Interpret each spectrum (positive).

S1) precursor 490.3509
161.1325/270 (C12H17+)
255.2099/330 (C19H27+)
273.2204/699 (C19H29O+)
383.2936/396 (C26H39O2+ (C3H9NO3 lost))
412.3195/468 (C27H42NO2+ (C2H6O3 lost))
428.3145/187 (C27H42NO3+ (C2H6O2 lost))
430.3307/999 (C27H44NO3+ (C2H4O2 lost))
431.3332/273
472.3405/179 (C29H46NO4+ (H2O lost))
490.3495/486 (precursor)
Assignment: Ion C29H48NO5+, likely [M+H]+ of C29H47NO5; structure open. (p = 0.93). It comes off at 6.2 min.
Candidates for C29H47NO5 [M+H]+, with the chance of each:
0.15 CC(=O)OC1CC(CO)CNC12OC1CC3C4CCC5CC(O)CCC5(C)C4CCC3(C)C1C2C (in silico)
0.03 CC(=O)OC1CCC2(C)C(CCC3C2CCC2(C)C3CC3OC4(NCC(CO)CC4O)C(C)C32)C1 (in silico)
0.82 something else

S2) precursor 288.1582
131.0500/77 (C9H7O+ (C8H15NO2 lost))
137.0597/309 (C8H9O2+ (C9H13NO lost))
143.0488/181 (C10H7O+ (C7H15NO2 lost))
160.0520/138 (C10H8O2+•)
161.0587/90 (C10H9O2+ (C7H13NO lost))
171.0437/181 (C11H7O2+ (C6H15NO lost))
175.0719/100
188.0469/118 (C11H8O3+•)
203.0694/999 (C12H11O3+ (C5H11N lost))
204.0712/143
Assignment: Composition C17H22NO3+; not identified further. Likely class: Phenols. (p = 1.00). It comes off at 6.1 min.

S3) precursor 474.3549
135.1134/112
149.0961/253 (C10H13O+)
161.1316/263 (C12H17+)
255.2102/234 (C19H27+)
273.2209/699 (C19H29O+)
274.2230/239
385.3086/278 (C26H41O2+ (C3H7NO2 lost))
414.3352/999 (C27H44NO2+ (C2H4O2 lost))
415.3385/384
474.3557/338 (precursor)
Assignment: Composition C29H48NO4+; not identified further. (p = 0.99). It comes off at 6.5 min.

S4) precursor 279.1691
103.0545/186 (C8H7+ (C7H16N2O3 lost))
104.0576/25
120.0809/999 (C8H10N+ (C7H13NO3 lost))
121.0842/109
132.0799/22
160.0752/26
180.1019/29
252.1190/21
Assignment: Composition C15H23N2O3+; not identified further. Likely class: Carboxylic acids and derivatives. (p = 1.00). It comes off at 3.0 min.

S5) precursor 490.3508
135.0804/240 (C9H11O+)
147.0804/128 (C10H11O+)
149.0961/118 (C10H13O+)
161.1321/248 (C12H17+)
255.2100/311 (C19H27+)
273.2209/999 (C19H29O+)
274.2240/159
383.2929/116 (C26H39O2+ (C3H9NO3 lost))
412.3195/341 (C27H42NO2+ (C2H6O3 lost))
443.3140/240 (C28H43O4+ (CH5NO lost))
Assignment: Ion C29H48NO5+, likely [M+H]+ of C29H47NO5; structure open. Likely class: Steroids and steroid derivatives. (p = 0.95). It comes off at 5.8 min.
Candidates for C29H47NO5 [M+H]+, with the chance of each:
0.10 CC(=O)OC1CC(CO)CNC12OC1CC3C4CCC5CC(O)CCC5(C)C4CCC3(C)C1C2C (in silico)
0.90 something else

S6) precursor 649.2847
166.0853/556 (C9H12NO2+)
180.1016/541 (C10H14NO2+)
299.1356/494 (C12H19N4O5+)
305.1846/999 (C17H25N2O3+)
315.1338/380 (C17H19N2O4+)
337.1184/376 (C19H17N2O4+)
359.1595/303 (C19H23N2O5+)
464.2163/785 (C26H30N3O5+ (C8H11NO4 lost))
510.2238/358
631.2758/460 (C34H39N4O8+ (H2O lost))
Assignment: Ion C34H41N4O9+, likely [M+H]+ of C34H40N4O9; structure open. Likely class: Tetrapyrroles and derivatives. (p = 0.98). It comes off at 4.6 min.
Candidates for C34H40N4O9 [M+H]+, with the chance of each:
0.12 CC1=C(CCO)C(=O)NC1Cc1[nH]c(C2c3[nH]c(Cc4[nH]c(C=O)c(C)c4CCO)c(C)c3C(=O)C2C(=O)O)c(CCC(=O)O)c1C (in silico)
0.88 something else

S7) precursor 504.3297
161.1325/163 (C12H17+)
179.0697/137 (C10H11O3+)
180.1031/235
255.2094/242 (C19H27+)
273.2195/999 (C19H29O+)
274.2238/172
444.3082/874 (C27H42NO4+ (C2H4O2 lost))
445.3138/217
486.3208/128 (C29H44NO5+ (H2O lost))
504.3268/293 (precursor)
Assignment: Ion C29H46NO6+, likely [M+H]+ of C29H45NO6; structure open. (p = 0.94). It comes off at 6.2 min.
Candidates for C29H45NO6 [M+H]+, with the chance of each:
0.11 CC(=O)OC1CC(C(=O)O)CNC12OC1CC3C4CCC5CC(O)CCC5(C)C4CCC3(C)C1C2C (in silico)
0.89 something else

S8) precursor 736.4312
99.0475/317
133.0865/999 (C6H13O3+)
155.0687/322
164.0705/400 (C9H10NO2+)
177.1110/429 (C8H17O4+)
182.0818/564 (C9H12NO3+)
243.1217/272 (C12H19O5+)
719.4036/504 (C32H63O17+ (NH3 lost))
720.4115/359
736.4227/469 (precursor)
Assignment: Composition C32H66NO17+; not identified further. (p = 0.92). It comes off at 4.1 min.

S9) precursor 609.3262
150.0924/159
168.1013/415 (C9H14NO2+)
180.1021/500 (C10H14NO2+)
275.1737/183 (C16H23N2O2+)
293.1859/345 (C16H25N2O3+)
301.1542/999 (C17H21N2O3+)
302.1561/217
317.1469/239
484.2407/642 (C26H34N3O6+ (C7H11NO lost))
485.2435/236
Assignment: Ion C33H45N4O7+, likely [M+H]+ of C33H44N4O7; structure open. Likely class: Tetrapyrroles and derivatives. (p = 0.91). It comes off at 6.3 min.
Candidates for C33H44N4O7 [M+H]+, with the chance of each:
0.13 CCC1=C(C)C(Cc2[nH]c(Cc3[nH]c(CC4NC(=O)C(C)=C4CCO)c(C)c3CCC(=O)O)c(CCC(=O)O)c2C)NC1=O
0.87 something else

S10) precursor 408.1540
206.0837/55
235.0856/35
263.0813/999 (C16H11N2O2+ (C6H11NO3 lost))
264.0831/158
281.0913/172 (C16H13N2O3+ (C6H9NO2 lost))
291.0758/174 (C17H11N2O3+ (C5H11NO2 lost))
309.0859/138 (C17H13N2O4+ (C5H9NO lost))
310.0880/39
362.1478/36
408.1529/57 (precursor)
Assignment: Ion C22H22N3O5+, likely [M+H]+ of C22H21N3O5; structure open. (p = 0.91). It comes off at 6.7 min.
Candidates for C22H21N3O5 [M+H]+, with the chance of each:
0.23 CC(C)C(NC(=O)c1cc2c([nH]c3ccccc32)c(-c2ccc(CO)o2)n1)C(=O)O (in silico)
0.77 something else

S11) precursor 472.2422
180.1020/429 (C10H14NO2+)
227.1154/192 (C11H17NO4+•)
287.1371/999 (C16H19N2O3+ (C9H15NO3 lost))
288.1398/261
329.1476/458 (C18H21N2O4+ (C7H13NO2 lost))
330.1475/180 (C22H20NO2+ (C3H14N2O4 lost))
347.1596/452 (C18H23N2O5+ (C7H11NO lost))
412.2200/199 (C23H30N3O4+ (C2H4O2 lost))
454.2313/439 (C25H32N3O5+ (H2O lost))
472.2402/552 (precursor)
Assignment: Ion C25H34N3O6+, likely [M+H]+ of C25H33N3O6; structure open. (p = 0.94). It comes off at 5.7 min.

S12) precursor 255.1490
103.0544/111 (C8H7+ (C8H12N2O lost))
106.0655/221 (C7H8N+ (C9H11NO lost))
134.0601/999 (C8H8NO+ (C8H11N lost))
148.0764/998 (C9H10NO+ (C7H9N lost))
149.0783/120
210.0881/128
223.1214/143 (C15H15N2+ (CH4O lost))
239.1195/180
240.1243/343 (C15H16N2O+•)
255.1482/195 (precursor)
Assignment: Ion C16H19N2O+, likely [M+H]+ of C16H18N2O; structure open. (p = 0.90). It comes off at 6.6 min.

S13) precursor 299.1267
105.0693/268 (C8H9+ (C10H10O4 lost))
107.0499/839 (C7H7O+ (C11H12O3 lost))
117.0693/136
133.0648/999 (C9H9O+ (C9H10O3 lost))
134.0704/129
145.0648/592 (C10H9O+ (C8H10O3 lost))
159.0810/234 (C11H11O+ (C7H8O3 lost))
245.0945/239 (C18H13O+ (3 H2O lost))
263.1053/188 (C18H15O2+ (2 H2O lost))
264.1070/118
Assignment: Formula C18H18O4, ion [M+H]+. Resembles Enterolactone (C(c1cccc(O)c1)C1C(=O)OCC1Cc1cccc(O)c1) but not peak for peak; possibly an isomer. It comes off at 5.8 min.

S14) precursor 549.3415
299.1752/507 (C18H23N2O2+)
300.1819/999 (C18H24N2O2+•)
301.1869/549 (C13H25N4O4+)
302.1914/87
424.2585/141 (C25H34N3O3+ (C7H11NO lost))
425.2658/204 (C27H37O4+ (C5H8N4 lost))
426.2732/582 (C25H36N3O3+ (C7H9NO lost))
427.2753/153
547.3553/100
549.3420/304 (precursor)
Assignment: Ion C32H45N4O4+, likely [M+H]+ of C32H44N4O4; structure open. Likely class: Tetrapyrroles and derivatives. (p = 0.92). It comes off at 6.2 min.

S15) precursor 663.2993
166.0881/483
180.1013/537 (C10H14NO2+)
325.1173/973 (C18H17N2O4+)
337.1169/789 (C19H17N2O4+)
433.1942/379
450.2068/353 (C30H28NO3+)
478.1906/293 (C23H30N2O9+•)
490.1968/686 (C27H28N3O6+ (C8H15NO3 lost))
518.2441/285 (C33H32N3O3+ (C2H11NO6 lost))
631.2723/999 (C34H39N4O8+ (CH4O lost))
Assignment: Ion C35H43N4O9+, likely [M+H]+ of C35H42N4O9; structure open. Likely class: Tetrapyrroles and derivatives. (p = 0.90). It comes off at 5.0 min.
Candidates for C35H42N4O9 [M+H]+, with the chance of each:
0.22 COC(=O)C1C(=O)c2c([nH]c(Cc3[nH]c(C=O)c(C)c3CCO)c2C)C1c1[nH]c(CC2NC(=O)C(CCO)=C2C)c(C)c1CCC(=O)O (in silico)
0.78 something else

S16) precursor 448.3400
161.1325/121 (C12H17+)
180.1032/79
255.2115/81 (C19H27+ (C8H19NO4 lost))
271.2051/73 (C19H27O+ (C8H19NO3 lost))
273.2209/107 (C19H29O+ (C8H17NO3 lost))
428.3139/170
429.3195/64
430.3297/999 (C27H44NO3+ (H2O lost))
431.3352/254
432.3359/97
Assignment: Composition C27H46NO4+; not identified further. Likely class: Steroids and steroid derivatives. (p = 1.00). It comes off at 5.2 min.

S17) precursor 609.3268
345.1804/257 (C19H25N2O4+)
359.1597/999 (C19H23N2O5+)
360.1642/293
466.2326/736 (C26H32N3O5+ (C7H13NO2 lost))
467.2369/363
470.2635/250 (C26H36N3O5+ (C7H9NO2 lost))
484.2437/212 (C26H34N3O6+ (C7H11NO lost))
485.2485/231 (C26H35N3O6+•)
486.2581/342 (C26H36N3O6+ (C7H9NO lost))
591.3141/245 (C33H43N4O6+ (H2O lost))
Assignment: Ion C33H45N4O7+, likely [M+H]+ of C33H44N4O7; structure open. Likely class: Tetrapyrroles and derivatives. (p = 0.96). It comes off at 4.9 min.

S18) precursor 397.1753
117.0705/75 (C9H9+)
118.0667/169
131.0735/71
146.0968/62 (C10H12N+)
164.0702/163 (C9H10NO2+)
190.0860/837 (C11H12NO2+)
191.0886/131
351.1688/999 (C21H23N2O3+ (CH2O2 lost))
352.1722/240
397.1768/113 (precursor)
Assignment: Tentative: Benazeprilat (C22H24N2O5, [M+H]+), C(=O)(O)C(CCc1ccccc1)NC1CCc2ccccc2N(CC(=O)O)C1=O, or a close isomer. Belongs to Organic acids and derivatives / Carboxylic acids and derivatives. It comes off at 4.3 min.

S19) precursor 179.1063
91.0552/481 (C7H7+ (C4H8O2 lost))
105.0707/533 (C8H9+ (C3H6O2 lost))
117.0716/285
118.0754/143
119.0858/999 (C9H11+ (C2H4O2 lost))
120.0881/215
121.1010/234 (C9H13+ (C2H2O2 lost))
122.0608/142
133.1006/546 (C10H13+ (CH2O2 lost))
137.0974/170
Assignment: Composition C11H15O2+; not identified further. (p = 1.00). It comes off at 3.4 min.
Candidates, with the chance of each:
0.08 Loliolide, CC1(C)CC(O)CC2(C)OC(=O)C=C12 as [M+H-H2O]+
0.03 4,8-dimethyl-1-oxaspiro[4.5]deca-3,7-dien-2-one, CC1=CCC2(CC1)OC(=O)C=C2C as [M+H]+
0.89 something else

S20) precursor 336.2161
138.0919/78 (C8H12NO+ (C11H18O3 lost))
148.0751/80 (C9H10NO+ (C10H20O3 lost))
164.0692/111 (C9H10NO2+ (C10H20O2 lost))
166.0872/83 (C9H12NO2+ (C10H18O2 lost))
180.1012/999 (C10H14NO2+ (C9H16O2 lost))
270.1856/75 (C18H24NO+ (CH6O3 lost))
282.1840/146 (C19H24NO+ (3 H2O lost))
300.1950/92 (C19H26NO2+ (2 H2O lost))
318.2063/89 (C19H28NO3+ (H2O lost))
336.2153/636 (precursor)
Assignment: Ion C19H30NO4+, likely [M+H]+ of C19H29NO4; structure open. (p = 0.82). It comes off at 4.3 min.

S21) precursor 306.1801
138.0917/510 (C8H12NO+ (C8H12N2O2 lost))
149.0703/708 (C8H9N2O+ (C8H15NO2 lost))
167.0807/396 (C8H11N2O2+ (C8H13NO lost))
173.1068/453 (C11H13N2+ (C5H11NO3 lost))
215.1163/393 (C13H15N2O+ (C3H9NO2 lost))
233.1281/370 (C13H17N2O2+ (C3H7NO lost))
246.1352/521 (C14H18N2O2+•)
261.1556/496
289.1531/807 (C16H21N2O3+ (NH3 lost))
306.1797/999 (precursor)
Assignment: Ion C16H24N3O3+, likely [M+H]+ of C16H23N3O3; structure open. (p = 0.79). It comes off at 3.7 min.

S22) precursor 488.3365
161.1323/257 (C12H17+)
271.2053/701 (C19H27O+)
272.2078/142
273.2199/161 (C19H29O+)
381.2777/314 (C26H37O2+ (C3H9NO3 lost))
410.3041/400 (C27H40NO2+ (C2H6O3 lost))
428.3147/999 (C27H42NO3+ (C2H4O2 lost))
429.3180/316
430.3277/312
488.3358/499 (precursor)
Assignment: Ion C29H46NO5+, likely [M+H]+ of C29H45NO5; structure open. (p = 0.96). It comes off at 6.3 min.

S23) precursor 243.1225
91.0560/150
105.0697/119 (C8H9+ (C4H10O5 lost))
117.0704/139 (C9H9+ (C3H10O5 lost))
119.0860/999 (C9H11+ (C3H8O5 lost))
125.0587/110 (C7H9O2+ (C5H10O3 lost))
133.1014/378 (C10H13+ (C2H6O5 lost))
137.0965/620 (C9H13O+ (C3H6O4 lost))
161.0961/353 (C11H13O+ (CH6O4 lost))
165.0909/237 (C10H13O2+ (C2H6O3 lost))
179.1074/266 (C11H15O2+ (CH2O2 + H2O lost))
Assignment: Composition C12H19O5+; not identified further. (p = 1.00). It comes off at 3.4 min.

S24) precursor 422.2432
108.0808/72 (C7H10N+)
130.0657/999 (C9H8N+)
131.0683/105
150.0910/50 (C9H12NO+)
168.1014/440 (C9H14NO2+)
169.1037/54
180.1015/338 (C10H14NO2+)
181.1054/39
275.1735/26
293.1849/99 (C16H25N2O3+ (C9H7N lost))
Assignment: Ion C25H32N3O3+, likely [M+H]+ of C25H31N3O3; structure open. (p = 0.90). It comes off at 6.8 min.

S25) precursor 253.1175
147.0917/652 (C9H11N2+ (C3H6O4 lost))
148.0981/218 (C9H12N2+•)
161.1069/999 (C10H13N2+ (C2H4O4 lost))
162.1121/195
165.0989/134
175.0854/215 (C10H11N2O+ (C2H6O3 lost))
207.1118/587 (C11H15N2O2+ (CH2O2 lost))
208.1155/115
217.0967/156 (C12H13N2O2+ (2 H2O lost))
235.1064/939 (C12H15N2O3+ (H2O lost))
Assignment: Ion C12H17N2O4+, likely [M+H]+ of C12H16N2O4; structure open. Likely class: Diazines. (p = 0.88). It comes off at 3.5 min.
Candidates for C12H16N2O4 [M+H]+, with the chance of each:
0.51 3-ethyl-2,5-pyrazinedipropanoic acid, CCc1nc(CCC(=O)O)cnc1CCC(=O)O
0.07 Cc1nc(CCC(=O)O)c(C)nc1CCC(=O)O
0.42 something else

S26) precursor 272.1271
115.0554/294
135.0439/449 (C8H7O2+ (C8H11NO lost))
136.0463/118
143.0485/271 (C10H7O+ (C6H11NO2 lost))
171.0472/333
173.0570/194
201.0538/999 (C12H9O3+ (C4H9N lost))
202.0580/181
212.1372/123
272.1255/153 (precursor)
Assignment: Composition C16H18NO3+; not identified further. Likely class: Benzodioxoles. (p = 1.00). It comes off at 6.5 min.

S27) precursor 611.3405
150.0910/266 (C9H12NO+)
168.1021/589 (C9H14NO2+)
180.1012/999 (C10H14NO2+)
275.1723/261
293.1854/439 (C16H25N2O3+)
301.1536/305 (C17H21N2O3+)
343.1646/264 (C19H23N2O4+)
468.2463/203 (C26H34N3O5+ (C7H13NO2 lost))
484.2433/395 (C26H34N3O6+ (C7H13NO lost))
486.2555/279
Assignment: Ion C33H47N4O7+, likely [M+H]+ of C33H46N4O7; structure open. (p = 0.92). It comes off at 6.4 min.

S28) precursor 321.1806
108.0817/869 (C7H10N+)
126.0914/179 (C7H12NO+ (C10H13NO3 lost))
136.0756/646 (C8H10NO+ (C9H15NO3 lost))
150.0915/999 (C9H12NO+ (C8H13NO3 lost))
151.0941/85
168.1016/717 (C9H14NO2+ (C8H11NO2 lost))
178.0856/392 (C10H12NO2+ (C7H13NO2 lost))
196.0962/239 (C10H14NO3+ (C7H11NO lost))
233.1624/85
275.1733/109 (C16H23N2O2+ (CH2O2 lost))
Assignment: Ion C17H25N2O4+, likely [M+H]+ of C17H24N2O4; structure open. (p = 0.91). It comes off at 4.9 min.

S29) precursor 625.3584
301.1543/95 (C17H21N2O3+)
343.1652/135 (C19H23N2O4+)
344.1729/393
345.1752/79
466.2315/79 (C26H32N3O5+ (C8H17NO2 lost))
468.2491/999 (C26H34N3O5+ (C8H15NO2 lost))
469.2519/266
593.3327/677 (C33H45N4O6+ (CH4O lost))
594.3354/236
622.0290/123
Assignment: Ion C34H49N4O7+, likely [M+H]+ of C34H48N4O7; structure open. Likely class: Tetrapyrroles and derivatives. (p = 0.94). It comes off at 5.1 min.

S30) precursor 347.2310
149.0711/233 (C8H9N2O+ (C12H22O2 lost))
161.0698/106 (C9H9N2O+ (C11H22O2 lost))
175.0868/497 (C10H11N2O+ (C10H20O2 lost))
192.0654/141 (C10H10NO3+ (C10H21N lost))
218.0807/284 (C12H12NO3+ (C8H19N lost))
221.0908/268 (C11H13N2O3+ (C9H18 lost))
244.2071/109 (C17H26N+ (C3H5NO3 lost))
287.2112/248 (C18H27N2O+ (C2H4O2 lost))
330.2062/147 (C20H28NO3+ (NH3 lost))
347.2308/999 (precursor)
Assignment: Ion C20H31N2O3+, likely [M+H]+ of C20H30N2O3; structure open. (p = 0.89). It comes off at 6.8 min.

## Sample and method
Source: Homo sapiens
MS platform: maXis
Method: aqueous extract, maXis
Material: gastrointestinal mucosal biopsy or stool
Project: Human dataset
